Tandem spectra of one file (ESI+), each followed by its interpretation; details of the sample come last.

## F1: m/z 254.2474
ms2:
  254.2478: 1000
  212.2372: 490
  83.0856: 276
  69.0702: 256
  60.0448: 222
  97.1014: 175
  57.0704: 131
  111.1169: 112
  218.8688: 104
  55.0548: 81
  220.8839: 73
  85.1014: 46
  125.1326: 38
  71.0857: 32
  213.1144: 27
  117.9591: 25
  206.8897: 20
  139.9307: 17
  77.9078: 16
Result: Ion formula C16H32NO+; adduct and structure open. (p = 1.00). Elutes at 11.8 min.
Peak formulas, by exact mass: 254.2478 C16H32NO+ precursor; 212.2372 C14H30N+; 125.1326 C9H17+; 111.1169 C8H15+; 97.1014 C7H13+; 85.1014 C6H13+; 83.0856 C6H11+; 71.0857 C5H11+; 69.0702 C5H9+; 60.0448 C2H6NO+; 57.0704 C4H9+; 55.0548 C4H7+

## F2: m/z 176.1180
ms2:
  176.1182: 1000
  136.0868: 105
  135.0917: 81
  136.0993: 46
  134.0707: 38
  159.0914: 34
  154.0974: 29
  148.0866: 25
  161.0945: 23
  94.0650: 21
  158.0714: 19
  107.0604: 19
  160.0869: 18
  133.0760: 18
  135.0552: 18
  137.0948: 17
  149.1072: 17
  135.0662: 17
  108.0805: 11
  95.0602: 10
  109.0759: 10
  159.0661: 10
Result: Ion formula C10H14N3+; adduct and structure open. (p = 0.99). Elutes at 11.8 min.
Peak formulas, by exact mass: 176.1182 C10H14N3+ precursor; 161.0945 C9H11N3+•; 160.0869 C9H10N3+; 159.0914 C10H11N2+; 149.1072 C9H13N2+; 148.0866 C8H10N3+; 137.0948 C7H11N3+•; 136.0993 C8H12N2+•; 136.0868 C7H10N3+; 135.0917 C8H11N2+; 134.0707 C7H8N3+; 133.0760 C8H9N2+; 109.0759 C6H9N2+; 108.0805 C7H10N+; 107.0604 C6H7N2+; 95.0602 C5H7N2+; 94.0650 C6H8N+

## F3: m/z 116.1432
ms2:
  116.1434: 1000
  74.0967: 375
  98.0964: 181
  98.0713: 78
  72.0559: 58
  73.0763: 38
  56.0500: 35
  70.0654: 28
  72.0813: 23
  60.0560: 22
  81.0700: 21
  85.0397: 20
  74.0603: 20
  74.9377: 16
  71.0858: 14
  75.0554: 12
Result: C7H18N+; most likely C7H17N as [M+H]+. No structure assigned. Class: Organonitrogen compounds. (p = 0.97). Elutes at 11.7 min.
Peak formulas, by exact mass: 116.1434 C7H18N+ precursor; 74.0967 C4H12N+; 72.0813 C4H10N+

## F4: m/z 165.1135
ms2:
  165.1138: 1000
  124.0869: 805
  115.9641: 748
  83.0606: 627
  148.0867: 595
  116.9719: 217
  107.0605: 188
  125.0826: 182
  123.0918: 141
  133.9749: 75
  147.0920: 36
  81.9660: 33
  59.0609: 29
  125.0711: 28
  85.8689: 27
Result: Ion formula C8H13N4+; adduct and structure open. (p = 1.00). Elutes at 10.8 min.
Peak formulas, by exact mass: 165.1138 C8H13N4+ precursor; 148.0867 C8H10N3+; 125.0826 C5H9N4+; 124.0869 C6H10N3+; 123.0918 C7H11N2+; 107.0605 C6H7N2+; 83.0606 C4H7N2+

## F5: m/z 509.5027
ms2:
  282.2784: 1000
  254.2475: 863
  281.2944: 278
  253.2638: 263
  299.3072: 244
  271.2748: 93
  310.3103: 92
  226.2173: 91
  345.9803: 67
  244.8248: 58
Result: C32H65N2O2+; most likely C32H64N2O2 as [M+H]+. No structure assigned. Class: Fatty Acyls. (p = 0.93). Elutes at 10.2 min.
Peak formulas, by exact mass: 310.3103 C20H40NO+; 282.2784 C18H36NO+; 281.2944 C18H37N2+; 271.2748 C16H35N2O+; 254.2475 C16H32NO+; 253.2638 C16H33N2+; 226.2173 C14H28NO+
Structure candidates for C32H64N2O2 [M+H]+, most likely first: 0.50 N-[2-(tetradecanoylamino)ethyl]hexadecanamide, CCCCCCCCCCCCCCCC(=O)NCCNC(=O)CCCCCCCCCCCCC; 0.50 not listed

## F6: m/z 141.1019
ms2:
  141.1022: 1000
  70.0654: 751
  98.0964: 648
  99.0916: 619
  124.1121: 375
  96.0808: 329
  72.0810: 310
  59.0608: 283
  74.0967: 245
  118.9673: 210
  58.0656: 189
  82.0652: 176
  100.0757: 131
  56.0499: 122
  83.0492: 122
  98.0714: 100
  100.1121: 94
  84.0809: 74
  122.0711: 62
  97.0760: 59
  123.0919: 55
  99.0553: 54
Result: Ion formula C7H13N2O+; adduct and structure open. (p = 1.00). Elutes at 11.8 min.
Peak formulas, by exact mass: 141.1022 C7H13N2O+ precursor; 123.0919 C7H11N2+; 100.0757 C5H10NO+; 99.0916 C5H11N2+; 99.0553 C4H7N2O+; 98.0964 C6H12N+; 97.0760 C5H9N2+; 96.0808 C6H10N+; 84.0809 C5H10N+; 83.0492 C5H7O+; 82.0652 C5H8N+; 74.0967 C4H12N+; 72.0810 C4H10N+; 70.0654 C4H8N+; 59.0608 C2H7N2+; 58.0656 C3H8N+; 56.0499 C3H6N+

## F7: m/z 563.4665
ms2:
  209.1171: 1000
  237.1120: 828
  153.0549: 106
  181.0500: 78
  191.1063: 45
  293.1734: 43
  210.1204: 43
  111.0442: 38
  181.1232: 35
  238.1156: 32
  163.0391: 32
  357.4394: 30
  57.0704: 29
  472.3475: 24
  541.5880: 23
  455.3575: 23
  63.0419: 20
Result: C35H63O5+; most likely C35H62O5 as [M+H]+. No structure assigned. (p = 0.96). Elutes at 10.3 min.
Peak formulas, by exact mass: 237.1120 C13H17O4+; 209.1171 C12H17O3+; 191.1063 C12H15O2+; 181.0500 C9H9O4+; 153.0549 C8H9O3+

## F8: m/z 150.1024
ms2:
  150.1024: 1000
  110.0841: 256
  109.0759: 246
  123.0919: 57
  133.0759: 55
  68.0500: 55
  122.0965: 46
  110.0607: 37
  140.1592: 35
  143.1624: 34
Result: Ion formula C8H12N3+; adduct and structure open. (p = 1.00). Elutes at 11.3 min.
Peak formulas, by exact mass: 150.1024 C8H12N3+ precursor; 133.0759 C8H9N2+; 123.0919 C7H11N2+; 109.0759 C6H9N2+; 68.0500 C4H6N+

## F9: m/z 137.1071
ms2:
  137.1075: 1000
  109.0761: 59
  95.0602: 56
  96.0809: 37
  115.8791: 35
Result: Ion formula C8H13N2+; adduct and structure open. (p = 1.00). Elutes at 11.3 min.
Peak formulas, by exact mass: 137.1075 C8H13N2+ precursor; 109.0761 C6H9N2+; 96.0809 C6H10N+; 95.0602 C5H7N2+

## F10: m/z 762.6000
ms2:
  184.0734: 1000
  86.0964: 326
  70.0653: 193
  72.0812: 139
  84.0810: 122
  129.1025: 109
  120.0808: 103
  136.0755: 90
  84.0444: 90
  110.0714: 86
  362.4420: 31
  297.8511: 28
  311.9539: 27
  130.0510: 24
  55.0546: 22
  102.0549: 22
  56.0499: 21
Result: Fragments are those of a phosphatidylcholine. Mass fits PC 34:0, C42H84NO8P, as [M+H]+. Elutes at 11.9 min.
Peak formulas, by exact mass: 184.0734 C5H15NO4P+; 136.0755 C8H10NO+; 120.0808 C8H10N+; 86.0964 C5H12N+; 84.0810 C5H10N+; 84.0444 C4H6NO+; 72.0812 C4H10N+; 70.0653 C4H8N+

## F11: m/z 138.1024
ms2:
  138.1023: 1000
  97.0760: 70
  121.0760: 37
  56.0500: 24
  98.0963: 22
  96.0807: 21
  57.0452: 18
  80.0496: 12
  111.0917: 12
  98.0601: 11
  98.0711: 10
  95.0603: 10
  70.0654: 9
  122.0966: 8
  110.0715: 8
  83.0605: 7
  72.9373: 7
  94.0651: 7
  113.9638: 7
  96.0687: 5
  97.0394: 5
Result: Ion formula C7H12N3+; adduct and structure open. (p = 1.00). Elutes at 11.8 min.
Peak formulas, by exact mass: 138.1023 C7H12N3+ precursor; 121.0760 C7H9N2+; 111.0917 C6H11N2+; 110.0715 C5H8N3+; 98.0963 C6H12N+; 98.0711 C4H8N3+; 97.0760 C5H9N2+; 96.0807 C6H10N+; 95.0603 C5H7N2+; 94.0651 C6H8N+; 83.0605 C4H7N2+; 80.0496 C5H6N+; 70.0654 C4H8N+; 57.0452 C2H5N2+; 56.0500 C3H6N+

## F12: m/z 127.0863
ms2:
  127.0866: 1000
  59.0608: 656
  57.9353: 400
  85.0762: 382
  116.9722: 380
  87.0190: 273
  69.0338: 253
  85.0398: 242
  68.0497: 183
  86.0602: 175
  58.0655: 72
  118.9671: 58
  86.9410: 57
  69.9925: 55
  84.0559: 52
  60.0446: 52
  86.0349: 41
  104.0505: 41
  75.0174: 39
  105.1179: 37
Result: C6H11N2O+; most likely C6H10N2O as [M+H]+. No structure assigned. (p = 0.91). Elutes at 11.7 min.
Peak formulas, by exact mass: 127.0866 C6H11N2O+ precursor; 86.0602 C4H8NO+; 85.0762 C4H9N2+; 85.0398 C3H5N2O+; 69.0338 C4H5O+; 68.0497 C4H6N+; 60.0446 C2H6NO+; 59.0608 C2H7N2+; 58.0655 C3H8N+
Structure candidates for C6H10N2O [M+H]+, most likely first: 0.49 2,4-dimethyl-4,5-dihydro-1H-pyrimidin-6-one, CC1=NC(C)CC(=O)N1; 0.03 2-methyl-1,4,5,6-tetrahydro-1,3-diazepin-7-one, CC1=NCCCC(=O)N1; 0.48 not listed

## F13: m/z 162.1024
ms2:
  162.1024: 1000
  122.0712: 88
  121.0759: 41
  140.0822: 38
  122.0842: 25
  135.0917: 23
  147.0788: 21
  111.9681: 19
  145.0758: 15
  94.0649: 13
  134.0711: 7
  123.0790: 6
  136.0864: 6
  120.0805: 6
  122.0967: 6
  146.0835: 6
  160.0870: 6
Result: Ion formula C9H12N3+; adduct and structure open. (p = 1.00). Elutes at 11.7 min.
Peak formulas, by exact mass: 162.1024 C9H12N3+ precursor; 147.0788 C8H9N3+•; 145.0758 C9H9N2+; 136.0864 C7H10N3+; 135.0917 C8H11N2+; 134.0711 C7H8N3+; 122.0967 C8H12N+; 122.0842 C7H10N2+•; 122.0712 C6H8N3+; 121.0759 C7H9N2+; 120.0805 C8H10N+; 94.0649 C6H8N+

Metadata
Sample origin: Mus musculus
Acquired on: Q Exactive
Preparation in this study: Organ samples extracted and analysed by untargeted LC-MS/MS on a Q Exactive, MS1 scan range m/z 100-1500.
Sample metadata: sex: female; material: lung
Project: ABX 3D Mouse Plates 22-28
